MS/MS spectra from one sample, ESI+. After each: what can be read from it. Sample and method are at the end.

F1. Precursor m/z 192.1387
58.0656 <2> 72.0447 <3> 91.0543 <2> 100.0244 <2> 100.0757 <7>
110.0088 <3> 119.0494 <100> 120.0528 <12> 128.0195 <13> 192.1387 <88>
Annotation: Composition C12H18NO+; not identified further. Class: Benzene and substituted derivatives. (p = 1.00). RT 4.0 min.
Peak assignments: 192.1387 = C12H18NO+ (precursor); 119.0494 = C8H7O+ (C4H11N lost); 100.0757 = C5H10NO+ (C7H8 lost)

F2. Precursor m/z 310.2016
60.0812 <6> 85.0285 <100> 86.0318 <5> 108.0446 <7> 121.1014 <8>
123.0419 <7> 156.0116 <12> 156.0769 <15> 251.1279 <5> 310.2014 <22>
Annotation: CAR 10:3, C17H27NO4, [M+H]+; acylcarnitine by its class-specific fragments. Double-bond position and branching are not determined. RT 3.5 min.
Peak assignments: 310.2014 = C17H28NO4+ (precursor); 251.1279 = C14H19O4+ (C3H9N lost); 121.1014 = C9H13+; 108.0446 = C6H6NO+; 85.0285 = C4H5O2+; 60.0812 = C3H10N+

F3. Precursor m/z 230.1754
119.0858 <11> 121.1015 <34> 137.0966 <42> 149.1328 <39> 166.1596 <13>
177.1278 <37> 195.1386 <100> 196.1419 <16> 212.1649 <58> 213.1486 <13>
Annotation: Composition C12H24NO3+; not identified further. (p = 1.00). RT 3.5 min.
Peak assignments: 213.1486 = C12H21O3+ (NH3 lost); 212.1649 = C12H22NO2+ (H2O lost); 195.1386 = C12H19O2+ (H2O + NH3 lost); 177.1278 = C12H17O+ (2 H2O + NH3 lost); 166.1596 = C11H20N+ (CH2O2 + H2O lost); 149.1328 = C11H17+ (CH7NO3 lost); 137.0966 = C9H13O+ (C3H11NO2 lost); 121.1015 = C9H13+; 119.0858 = C9H11+

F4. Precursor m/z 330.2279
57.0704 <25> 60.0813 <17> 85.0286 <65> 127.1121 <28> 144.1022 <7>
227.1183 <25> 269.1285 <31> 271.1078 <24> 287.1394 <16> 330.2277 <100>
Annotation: CAR 10:1;O, C17H31NO5, [M+H]+; acylcarnitine by its class-specific fragments. Only the carbons, unsaturation and extra oxygens of the chain are known. RT 3.6 min.
Peak assignments: 330.2277 = C17H32NO5+ (precursor); 144.1022 = C7H14NO2+; 127.1121 = C8H15O+; 85.0286 = C4H5O2+; 60.0813 = C3H10N+; 57.0704 = C4H9+

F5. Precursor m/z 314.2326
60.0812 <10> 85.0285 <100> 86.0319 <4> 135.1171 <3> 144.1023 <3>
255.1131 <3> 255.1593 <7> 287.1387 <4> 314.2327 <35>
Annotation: CAR 10:1, C17H31NO4, [M+H]+; acylcarnitine by its class-specific fragments. RT 3.9 min.
Peak assignments: 314.2327 = C17H32NO4+ (precursor); 255.1593 = C14H23O4+ (C3H9N lost); 85.0285 = C4H5O2+; 60.0812 = C3H10N+

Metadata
Organism or sample type: Homo sapiens
Acquired on: Q Exactive
Study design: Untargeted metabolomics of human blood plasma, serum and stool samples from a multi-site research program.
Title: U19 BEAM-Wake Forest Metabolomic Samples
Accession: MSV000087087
